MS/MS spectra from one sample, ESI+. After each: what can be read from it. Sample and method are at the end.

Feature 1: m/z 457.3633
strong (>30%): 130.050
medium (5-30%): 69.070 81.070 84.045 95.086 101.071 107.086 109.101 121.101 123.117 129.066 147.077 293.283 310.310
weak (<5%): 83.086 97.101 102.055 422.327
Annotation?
Ion C25H49N2O5+, likely [M+H]+ of C25H48N2O5; structure open. Likely class: Carboxylic acids and derivatives. Confidence 0.97. Observed at 5.1 min.
Chance of each structure for C25H48N2O5 [M+H]+: CCCCCCCCCCCCCCCCCC(O)CC(=O)NC(CCC(N)=O)C(=O)O (in silico): 0.20 | not listed: 0.80
Annotated peaks: 422.327 C25H44NO4+ (loss of H2O + NH3) | 310.310 C20H40NO+ | 293.283 C20H37O+ | 147.077 C5H11N2O3+ | 130.050 C5H8NO3+ | 129.066 C5H9N2O2+ | 123.117 C9H15+ | 121.101 C9H13+ | 109.101 C8H13+ | 107.086 C8H11+ | 102.055 C4H8NO2+ | 101.071 C4H9N2O+ | 97.101 C7H13+ | 95.086 C7H11+ | 84.045 C4H6NO+ | 83.086 C6H11+ | 81.070 C6H9+ | 69.070 C5H9+

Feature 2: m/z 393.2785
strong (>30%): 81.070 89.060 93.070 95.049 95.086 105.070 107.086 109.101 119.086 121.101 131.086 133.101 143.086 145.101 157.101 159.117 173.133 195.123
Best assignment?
Ion C27H37O2+, likely [M+H]+ of C27H36O2; structure open. Likely class: Prenol lipids. Confidence 0.74. Observed at 5.1 min.
Chance of each structure for C27H36O2 [M+H]+: 3-hydroxy-10'-apo-alpha-carotenal, CC(C=CC=O)=CC=CC=C(C)C=CC=C(C)C=CC1C(C)=CC(O)CC1(C)C: 0.37 | not listed: 0.63
Annotated peaks: 173.133 C13H17+ | 159.117 C12H15+ | 157.101 C12H13+ | 145.101 C11H13+ | 143.086 C11H11+ | 133.101 C10H13+ | 131.086 C10H11+ | 121.101 C9H13+ | 119.086 C9H11+ | 109.101 C8H13+ | 107.086 C8H11+ | 105.070 C8H9+ | 95.086 C7H11+ | 95.049 C6H7O+ | 93.070 C7H9+ | 81.070 C6H9+

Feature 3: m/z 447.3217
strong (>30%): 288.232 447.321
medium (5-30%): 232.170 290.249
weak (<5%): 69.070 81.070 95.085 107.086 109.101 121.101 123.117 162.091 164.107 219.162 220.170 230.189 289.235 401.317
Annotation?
The ion is C26H43N2O4+. Likely class: Carboxylic acids and derivatives. Confidence 0.99. Observed at 5.3 min.
Annotated peaks: 447.321 C26H43N2O4+ (precursor) | 401.317 C25H41N2O2+ (loss of CH2O2) | 290.249 C19H32NO+ | 288.232 C19H30NO+ | 232.170 C15H22NO+ | 230.189 C16H24N+ | 220.170 C14H22NO+ | 219.162 C14H21NO+• | 164.107 C10H14NO+ | 162.091 C10H12NO+ | 123.117 C9H15+ | 121.101 C9H13+ | 109.101 C8H13+ | 107.086 C8H11+ | 95.085 C7H11+ | 81.070 C6H9+ | 69.070 C5H9+

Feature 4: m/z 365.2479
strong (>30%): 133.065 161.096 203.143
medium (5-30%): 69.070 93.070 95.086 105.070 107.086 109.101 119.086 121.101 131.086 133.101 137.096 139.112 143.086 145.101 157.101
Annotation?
Ion C25H33O2+, likely [M+H]+ of C25H32O2; structure open. Likely class: Prenol lipids. Confidence 0.99. Observed at 5.2 min.
Chance of each structure for C25H32O2 [M+H]+: CC(C=O)=CC=CC=C(C)C=CC=C(C)C=CC1=C(C)C(=O)CCC1(C)C (in silico): 0.09 | CC(C=CC1=C(O)CCCC1(C)C)=CC=CC(C)=Cc1ccc(O)c(C)c1: 0.04 | not listed: 0.87
Annotated peaks: 203.143 C14H19O+ | 161.096 C11H13O+ | 157.101 C12H13+ | 145.101 C11H13+ | 143.086 C11H11+ | 139.112 C9H15O+ | 137.096 C9H13O+ | 133.101 C10H13+ | 133.065 C9H9O+ | 131.086 C10H11+ | 121.101 C9H13+ | 119.086 C9H11+ | 109.101 C8H13+ | 107.086 C8H11+ | 105.070 C8H9+ | 95.086 C7H11+ | 93.070 C7H9+ | 69.070 C5H9+

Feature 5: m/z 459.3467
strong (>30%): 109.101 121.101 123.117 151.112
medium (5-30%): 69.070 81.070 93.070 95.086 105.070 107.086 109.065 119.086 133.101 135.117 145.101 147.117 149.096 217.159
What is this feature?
The ion is C29H47O4+. Confidence 0.95. Observed at 5.4 min.
Annotated peaks: 217.159 C15H21O+ | 151.112 C10H15O+ | 149.096 C10H13O+ | 147.117 C11H15+ | 145.101 C11H13+ | 135.117 C10H15+ | 133.101 C10H13+ | 123.117 C9H15+ | 121.101 C9H13+ | 119.086 C9H11+ | 109.101 C8H13+ | 109.065 C7H9O+ | 107.086 C8H11+ | 105.070 C8H9+ | 95.086 C7H11+ | 93.070 C7H9+ | 81.070 C6H9+ | 69.070 C5H9+

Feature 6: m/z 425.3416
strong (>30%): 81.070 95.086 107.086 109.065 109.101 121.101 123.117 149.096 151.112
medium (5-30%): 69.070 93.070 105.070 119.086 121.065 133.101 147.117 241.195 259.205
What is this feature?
The ion is C29H45O2+. Likely class: Prenol lipids. Confidence 0.99. Observed at 5.3 min.
Annotated peaks: 259.205 C18H27O+ | 241.195 C18H25+ | 151.112 C10H15O+ | 149.096 C10H13O+ | 147.117 C11H15+ | 133.101 C10H13+ | 123.117 C9H15+ | 121.101 C9H13+ | 121.065 C8H9O+ | 119.086 C9H11+ | 109.101 C8H13+ | 109.065 C7H9O+ | 107.086 C8H11+ | 105.070 C8H9+ | 95.086 C7H11+ | 93.070 C7H9+ | 81.070 C6H9+ | 69.070 C5H9+

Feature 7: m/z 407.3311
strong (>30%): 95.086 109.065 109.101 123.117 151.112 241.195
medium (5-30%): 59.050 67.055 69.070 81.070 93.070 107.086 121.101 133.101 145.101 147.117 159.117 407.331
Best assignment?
Tentative composition C29H43O+. Confidence 0.81. Observed at 5.3 min.
Chance of each structure for C29H42O [M+H]+: CC12CCC(C3=CCCC3)CC1=CC(O)C1C2CCC2(C)C(C3=CCCC3)CCC12: 0.10 | not listed: 0.90
Annotated peaks: 407.331 C29H43O+ (precursor) | 241.195 C18H25+ | 159.117 C12H15+ | 151.112 C10H15O+ | 147.117 C11H15+ | 145.101 C11H13+ | 133.101 C10H13+ | 123.117 C9H15+ | 121.101 C9H13+ | 109.101 C8H13+ | 109.065 C7H9O+ | 107.086 C8H11+ | 95.086 C7H11+ | 93.070 C7H9+ | 81.070 C6H9+ | 69.070 C5H9+ | 67.055 C5H7+ | 59.050 C3H7O+

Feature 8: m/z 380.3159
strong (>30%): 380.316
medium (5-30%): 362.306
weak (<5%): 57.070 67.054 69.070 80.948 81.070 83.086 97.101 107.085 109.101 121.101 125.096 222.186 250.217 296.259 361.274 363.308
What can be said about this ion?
Ion C23H42NO3+, likely [M+H]+ of C23H41NO3; structure open. Confidence 0.78. Observed at 5.4 min.
Chance of each structure: CCCCC(C)CCCCCCCCCCC(O)=C1C(=O)C(C)N(C)C1=O as [M+H]+: 0.09 | CCC(C)CC(C)CCCCCCCCCCC(O)=C1C(=O)CN(C)C1=O as [M+H]+: 0.07 | CCCCC(C)CCCCCCCCCCCC(O)=C1C(=O)CN(C)C1=O as [M+H]+: 0.04 | CCCCCC(O)CCC1CN(CCCC)C(=O)C1CCCCCCC(=O)O as [M+H-H2O]+: 0.03 | not listed: 0.77
Annotated peaks: 380.316 C23H42NO3+ (precursor) | 362.306 C23H40NO2+ (loss of H2O) | 296.259 C18H34NO2+ (loss of C5H8O) | 222.186 C14H24NO+ | 125.096 C8H13O+ | 109.101 C8H13+ | 107.085 C8H11+ | 97.101 C7H13+ | 83.086 C6H11+ | 81.070 C6H9+ | 69.070 C5H9+ | 67.054 C5H7+ | 57.070 C4H9+

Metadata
Source given for the study: environmental samples
Instrument: Q Exactive
Preparation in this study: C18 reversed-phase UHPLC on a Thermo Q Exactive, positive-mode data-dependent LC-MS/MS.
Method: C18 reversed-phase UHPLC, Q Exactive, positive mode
Dataset: EMP 500 Metabolomics
